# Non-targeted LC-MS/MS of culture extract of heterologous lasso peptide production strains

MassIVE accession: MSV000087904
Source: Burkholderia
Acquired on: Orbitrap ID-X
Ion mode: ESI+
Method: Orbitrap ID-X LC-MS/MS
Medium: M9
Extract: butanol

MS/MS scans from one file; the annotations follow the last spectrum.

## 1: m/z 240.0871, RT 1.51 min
	136.076 ... 1000 <C8H10NO+>
	153.074 ... 482
	152.071 ... 361 <C8H10NO2+>
	135.063 ... 276
	180.066 ... 253 <C9H10NO3+>
	134.060 ... 199 <C8H8NO+>
	162.055 ... 132 <C9H8NO2+>
	240.087 ... 100 <precursor>
	222.076 ... 87 <C11H12NO4+>
	108.081 ... 68 <C7H10N+>
	144.958 ... 49
	125.080 ... 30
	55.934 ... 25
	74.946 ... 21
## 2: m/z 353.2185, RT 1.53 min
	84.081 ... 1000 <C5H10N+>
	72.081 ... 510 <C4H10N+>
	217.203 ... 346 <C10H25N4O+>
	89.107 ... 163 <C4H13N2+>
	129.102 ... 129 <C6H13N2O+>
	353.218 ... 100 <precursor>
	137.023 ... 81 <C7H5O3+>
	200.176 ... 69 <C10H22N3O+>
	220.097 ... 53 <C12H14NO3+>
	183.149 ... 34
## 3: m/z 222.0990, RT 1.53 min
	121.040 ... 1000 <C6H5N2O+>
	163.061 ... 801 <C7H7N4O+>
	181.072 ... 296 <C7H9N4O2+>
	180.088 ... 106 <C7H10N5O+>
	146.035 ... 75 <C7H4N3O+>
	150.055 ... 35
	93.045 ... 33
	120.056 ... 27
	222.099 ... 21 <precursor>
## 4: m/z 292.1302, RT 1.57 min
	136.076 ... 1000 <C8H10NO+>
	107.049 ... 513 <C7H7O+>
	84.044 ... 282 <C4H6NO+>
	247.108 ... 113 <C13H15N2O3+>
	197.998 ... 95
	202.087 ... 59 <C12H12NO2+>
	119.049 ... 45 <C8H7O+>
	275.105 ... 32
	125.071 ... 32
	153.066 ... 28
	179.093 ... 25
	145.966 ... 25
## 5: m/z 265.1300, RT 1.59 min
	167.093 ... 1000 <C7H11N4O+>
	122.071 ... 387 <C6H8N3+>
	139.098 ... 332 <C6H11N4+>
	81.045 ... 246 <C4H5N2+>
	99.044 ... 144 <C5H7O2+>
	123.079 ... 34
	140.082 ... 25
	150.066 ... 22
## 6: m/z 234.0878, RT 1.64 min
	150.055 ... 1000 <C8H8NO2+>
	164.082 ... 453 <C8H10N3O+>
	147.055 ... 101 <C8H7N2O+>
	122.060 ... 72 <C7H8NO+>
	94.065 ... 70 <C6H8N+>
	163.074 ... 46
	168.066 ... 41 <C8H10NO3+>
	234.088 ... 36 <precursor>
	119.061 ... 35
	106.065 ... 32
	105.070 ... 21
## 7: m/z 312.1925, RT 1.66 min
	70.065 ... 1000 <C4H8N+>
	208.061 ... 627
	213.123 ... 361 <C10H17N2O3+>
	180.066 ... 224 <C9H10NO3+>
	72.081 ... 224 <C4H10N+>
	116.070 ... 154 <C5H10NO2+>
	169.134 ... 147 <C9H17N2O+>
	234.076 ... 84
	86.060 ... 65 <C4H8NO+>
	197.128 ... 59 <C10H17N2O2+>
	98.060 ... 57 <C5H8NO+>
	248.092 ... 41
	209.068 ... 40
	131.081 ... 38
	164.071 ... 37
	152.071 ... 33
	280.082 ... 32
	236.092 ... 31
	114.055 ... 23
## 8: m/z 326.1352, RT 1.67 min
	150.055 ... 1000 <C8H8NO2+>
	165.066 ... 671 <C8H9N2O2+>
	70.065 ... 349 <C4H8N+>
	114.055 ... 301 <C5H8NO2+>
	148.039 ... 272 <C8H6NO2+>
	292.130 ... 166
	166.050 ... 155 <C8H8NO3+>
	167.082 ... 141 <C8H11N2O2+>
	122.060 ... 125 <C7H8NO+>
	144.066 ... 122 <C6H10NO3+>
	152.071 ... 111 <C8H10NO2+>
	98.060 ... 106 <C5H8NO+>
	68.049 ... 104 <C4H6N+>
	71.049 ... 88 <C4H7O+>
	149.071 ... 78 <C8H9N2O+>
	234.124 ... 70 <C12H16N3O2+>
	216.113 ... 67 <C12H14N3O+>
	119.060 ... 61 <C7H7N2+>
	134.060 ... 61 <C8H8NO+>
	116.071 ... 58 <C5H10NO2+>
	309.132 ... 55
	308.125 ... 44 <C14H18N3O5+>
	138.055 ... 42 <C7H8NO2+>
	217.097 ... 42 <C12H13N2O2+>
	115.087 ... 40 <C5H11N2O+>
	326.135 ... 39 <precursor>
	74.024 ... 35
	177.066 ... 34
	280.130 ... 32
	161.092 ... 30
	219.112 ... 26
	183.077 ... 26
	262.118 ... 22
	168.066 ... 22
	94.065 ... 21
## 9: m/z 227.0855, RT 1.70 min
	125.071 ... 1000 <C6H9N2O+>
	70.065 ... 623 <C4H8N+>
	86.096 ... 146 <C5H12N+>
	86.060 ... 99 <C4H8NO+>
	136.076 ... 98 <C8H10NO+>
	68.049 ... 77 <C4H6N+>
	85.011 ... 74 <C4H5S+>
	182.064 ... 44 <C9H12NOS+>
	114.055 ... 37
	95.085 ... 34
	81.070 ... 33
	55.054 ... 32
	67.054 ... 31
	199.090 ... 30
	90.948 ... 29
	227.086 ... 27 <precursor>
	87.026 ... 27
	75.026 ... 26
	115.021 ... 26
	69.070 ... 23
	72.937 ... 23
	93.070 ... 22
	151.087 ... 22
	152.987 ... 21
	84.044 ... 21
	102.037 ... 20
## 10: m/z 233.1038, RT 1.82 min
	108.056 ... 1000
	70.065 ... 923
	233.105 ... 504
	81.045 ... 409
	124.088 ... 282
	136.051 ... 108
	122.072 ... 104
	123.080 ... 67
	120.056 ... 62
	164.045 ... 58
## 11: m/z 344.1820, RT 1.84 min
	72.081 ... 1000 <C4H10N+>
	116.071 ... 978 <C5H10NO2+>
	70.065 ... 380 <C4H8N+>
	201.124 ... 369 <C9H17N2O3+>
	102.055 ... 141 <C4H8NO2+>
	229.119 ... 118 <C10H17N2O4+>
	227.103 ... 77 <C10H15N2O4+>
	84.044 ... 71 <C4H6NO+>
	122.071 ... 63 <C6H8N3+>
	135.976 ... 53
	152.070 ... 50 <C8H10NO2+>
	251.032 ... 49
	70.001 ... 45
## 12: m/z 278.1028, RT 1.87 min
	150.055 ... 1000 <C8H8NO2+>
	235.085 ... 527 <C12H13NO4+•>
	164.071 ... 314 <C9H10NO2+>
	192.066 ... 175 <C10H10NO3+>
	207.089 ... 98
	278.104 ... 83 <precursor>
	260.092 ... 80 <C14H14NO4+>
	190.086 ... 75 <C11H12NO2+>
	236.092 ... 67 <C12H14NO4+>
	218.082 ... 59 <C12H12NO3+>
	122.060 ... 55 <C7H8NO+>
	193.073 ... 48
	232.098 ... 41
	94.065 ... 40
	122.071 ... 39
	217.075 ... 38
	108.983 ... 36
	72.937 ... 33
	123.068 ... 31
	94.083 ... 30
	90.036 ... 25
## 13: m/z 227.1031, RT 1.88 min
	70.065 ... 1000 <C4H8N+>
	86.097 ... 410 <C5H12N+>
	84.045 ... 295 <C4H6NO+>
	86.061 ... 254 <C4H8NO+>
	68.050 ... 155 <C4H6N+>
	181.099 ... 112
	95.086 ... 104 <C7H11+>
	114.056 ... 100 <C5H8NO2+>
	67.055 ... 99 <C5H7+>
	69.070 ... 92 <C5H9+>
	55.055 ... 86 <C4H7+>
	81.070 ... 83 <C6H9+>
	152.988 ... 76
	90.948 ... 67
	93.070 ... 63 <C7H9+>
	209.094 ... 58
	72.938 ... 56
	79.055 ... 54 <C6H7+>
	107.086 ... 49 <C8H11+>
	132.959 ... 45
	116.071 ... 43 <C5H10NO2+>
	57.070 ... 41 <C4H9+>
	140.987 ... 40
	109.102 ... 38
	125.071 ... 34
	111.081 ... 32
	55.935 ... 32
	130.087 ... 30
	72.045 ... 29
	91.055 ... 27
	114.092 ... 26
	100.112 ... 24
	83.050 ... 24
	181.135 ... 23
	153.140 ... 23
## 14: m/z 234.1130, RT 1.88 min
	234.113 ... 1000 <precursor>
	192.102 ... 532 <C11H14NO2+>
	152.070 ... 514 <C8H10NO2+>
	134.060 ... 324 <C8H8NO+>
	174.091 ... 291 <C11H12NO+>
	150.055 ... 263 <C8H8NO2+>
	123.068 ... 258 <C7H9NO+•>
	191.094 ... 159 <C11H13NO2+•>
	178.086 ... 149 <C10H12NO2+>
	176.071 ... 118 <C10H10NO2+>
	216.102 ... 116 <C13H14NO2+>
	138.055 ... 115 <C7H8NO2+>
	122.060 ... 89 <C7H8NO+>
	190.086 ... 84 <C11H12NO2+>
	160.075 ... 82 <C10H10NO+>
	162.091 ... 66 <C10H12NO+>
	148.076 ... 63 <C9H10NO+>
	177.079 ... 60 <C10H11NO2+•>
	206.118 ... 58 <C12H16NO2+>
	173.083 ... 56 <C11H11NO+•>
	94.065 ... 55 <C6H8N+>
	164.107 ... 50 <C10H14NO+>
	153.078 ... 49
	124.076 ... 42 <C7H10NO+>
	163.062 ... 40
	188.107 ... 40 <C12H14NO+>
	163.099 ... 38
	164.071 ... 33 <C9H10NO2+>
	206.081 ... 32 <C11H12NO3+>
	121.065 ... 32 <C8H9O+>
	136.076 ... 30 <C8H10NO+>
	150.091 ... 26 <C9H12NO+>
	137.083 ... 25
	202.087 ... 23 <C12H12NO2+>
	146.097 ... 21
	72.080 ... 20
## 15: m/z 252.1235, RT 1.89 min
	168.066 ... 1000 <C8H10NO3+>
	150.055 ... 950 <C8H8NO2+>
	208.097 ... 901 <C11H14NO3+>
	177.079 ... 761 <C10H11NO2+•>
	148.076 ... 655 <C9H10NO+>
	136.062 ... 533
	176.071 ... 513 <C10H10NO2+>
	123.079 ... 474
	234.113 ... 362 <C13H16NO3+>
	122.071 ... 224
	122.060 ... 172 <C7H8NO+>
	120.081 ... 161 <C8H10N+>
	85.028 ... 146 <C4H5O2+>
	164.071 ... 138 <C9H10NO2+>
	152.057 ... 116
	192.088 ... 114
	152.071 ... 114 <C8H10NO2+>
	192.103 ... 96 <C11H14NO2+>
	193.073 ... 86
	160.076 ... 86 <C10H10NO+>
	178.087 ... 82 <C10H12NO2+>
	94.065 ... 79 <C6H8N+>
	123.068 ... 63
	133.053 ... 60
	134.060 ... 60 <C8H8NO+>
	166.072 ... 57
	98.060 ... 55 <C5H8NO+>
	174.092 ... 50 <C11H12NO+>
	163.063 ... 50
	191.093 ... 41
	147.068 ... 37
	121.089 ... 35
	165.078 ... 35
	81.045 ... 33
	190.087 ... 32
	192.066 ... 29
## 16: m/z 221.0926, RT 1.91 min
	221.093 ... 1000 <precursor>
	150.055 ... 972 <C8H8NO2+>
	90.055 ... 790 <C3H8NO2+>
	176.071 ... 777 <C10H10NO2+>
	204.066 ... 365 <C11H10NO3+>
	91.058 ... 331
	107.049 ... 260 <C7H7O+>
	72.044 ... 248 <C3H6NO+>
	175.087 ... 246 <C10H11N2O+>
	148.076 ... 223 <C9H10NO+>
	158.060 ... 220 <C10H8NO+>
	130.065 ... 211 <C9H8N+>
	160.076 ... 185 <C10H10NO+>
	177.079 ... 177 <C10H11NO2+•>
	73.048 ... 175
	203.082 ... 164 <C11H11N2O2+>
	120.081 ... 151 <C8H10N+>
	70.029 ... 120 <C3H4NO+>
	148.039 ... 113 <C8H6NO2+>
	57.070 ... 109 <C4H9+>
	67.054 ... 103 <C5H7+>
	125.079 ... 103
	161.083 ... 99 <C10H11NO+•>
	132.045 ... 93 <C8H6NO+>
	149.071 ... 88 <C8H9N2O+>
	69.070 ... 87 <C5H9+>
	192.067 ... 85
	68.057 ... 85
	59.049 ... 83 <C3H7O+>
	185.101 ... 80
	157.075 ... 78 <C10H9N2+>
	146.060 ... 77 <C9H8NO+>
	86.068 ... 75
	124.077 ... 72 <C7H10NO+>
	58.073 ... 72
	70.065 ... 72 <C4H8N+>
## 17: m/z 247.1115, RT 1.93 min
	183.113 ... 1000 <C9H15N2O2+>
	155.118 ... 261 <C8H15N2O+>
	127.087 ... 189 <C6H11N2O+>
	99.092 ... 150 <C5H11N2+>
	101.071 ... 107 <C4H9N2O+>
	138.091 ... 93 <C8H12NO+>
	83.049 ... 83 <C5H7O+>
	85.039 ... 67 <C3H5N2O+>
	72.081 ... 67 <C4H10N+>
	82.065 ... 61 <C5H8N+>
	95.086 ... 52 <C7H11+>
	84.044 ... 51 <C4H6NO+>
	56.049 ... 46 <C3H6N+>
	55.054 ... 45 <C4H7+>
	102.055 ... 44 <C4H8NO2+>
	110.096 ... 42 <C7H12N+>
	81.045 ... 37
	69.070 ... 34
	122.072 ... 33
	67.054 ... 24
	124.087 ... 22
	91.095 ... 22
## 18: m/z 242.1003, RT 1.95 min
	242.100 ... 1000 <precursor>
	112.037 ... 352 <C3H7NNaO2+>
	153.052 ... 283 <C6H10NaO3+>
	224.089 ... 198 <C9H15NNaO4+>
	84.080 ... 62
	141.102 ... 49
	86.096 ... 48
	171.062 ... 45 <C6H12NaO4+>
	194.079 ... 38 <C8H13NNaO3+>
	225.160 ... 36
	85.039 ... 33
	112.075 ... 26
	197.165 ... 22
	125.057 ... 22
	113.107 ... 19
	152.143 ... 18
	96.080 ... 17
	69.070 ... 14
	57.070 ... 12
	223.239 ... 9
	190.090 ... 9

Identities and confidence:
1 (240.0871): Composition C11H14NO5+; not identified further. Estimated probability 0.99.
2 (353.2185): Likely formula C17H28N4O4 ([M+H]+, ion C17H29N4O4+). Class: Carboxylic acids and derivatives.
Ranked candidates for C17H28N4O4 [M+H]+: NCCCCNC(=O)C(N)CCCCNC(=O)c1cccc(O)c1O (in silico) 0.13 | none of these 0.87
3 (222.0990): Composition C9H12N5O2+; not identified further. Estimated probability 1.00.
4 (292.1302): Composition C14H18N3O4+; not identified further. Estimated probability 1.00.
Ranked candidates for C14H17N3O4 [M+H]+: NC(=O)CCC1NC(=O)C(Cc2ccc(O)cc2)NC1=O (in silico) 0.12 | none of these 0.88
5 (265.1300): Composition C12H17N4O3+; not identified further.
6 (234.0878): Best ion formula, uncertain: C11H12N3O3+. Estimated probability 0.69.
7 (312.1925): Val-pro-pro, CC(C)C(N)C(=O)N1CCCC1C(=O)N1CCCC1C(=O)O or a close isomer (C15H25N3O4, [M+H]+).
Ranked candidates for C15H25N3O4 [M+H]+: Val-pro-pro, CC(C)C(N)C(=O)N1CCCC1C(=O)N1CCCC1C(=O)O 0.93 | none of these 0.07
8 (326.1352): Likely formula C14H19N3O6 ([M+H]+, ion C14H20N3O6+).
9 (227.0855): Composition C10H15N2O2S+; not identified further. Another ion of the same compound would help confirm this.
10 (233.1038): Unknown.
11 (344.1820): Likely formula C15H25N3O6 ([M+H]+, ion C15H26N3O6+). Class: Carboxylic acids and derivatives.
Ranked candidates for C15H25N3O6 [M+H]+: Val-Glu-Pro, CC(C)C(N)C(=O)NC(CCC(=O)O)C(=O)N1CCCC1C(=O)O 0.38 | Glu-Val-Pro, CC(C)C(NC(=O)C(N)CCC(=O)O)C(=O)N1CCCC1C(=O)O 0.11 | none of these 0.51
12 (278.1028): Likely formula C14H15NO5 ([M+H]+, ion C14H16NO5+).
13 (227.1031): Likely formula C10H14N2O4 ([M+H]+, ion C10H15N2O4+). Estimated probability 0.83.
14 (234.1130): Composition C13H16NO3+; not identified further.
15 (252.1235): Composition C13H18NO4+; not identified further.
16 (221.0926): Likely formula C11H12N2O3 ([M+H]+, ion C11H13N2O3+).
17 (247.1115): Likely formula C10H18N2O3S ([M+H]+, ion C10H19N2O3S+).
18 (242.1003): Level 3: C9H17NO5 | [M+Na]+ | pantothenic acid or isomer | CC(C)(CO)C(O)C(=O)NCCC(=O)O
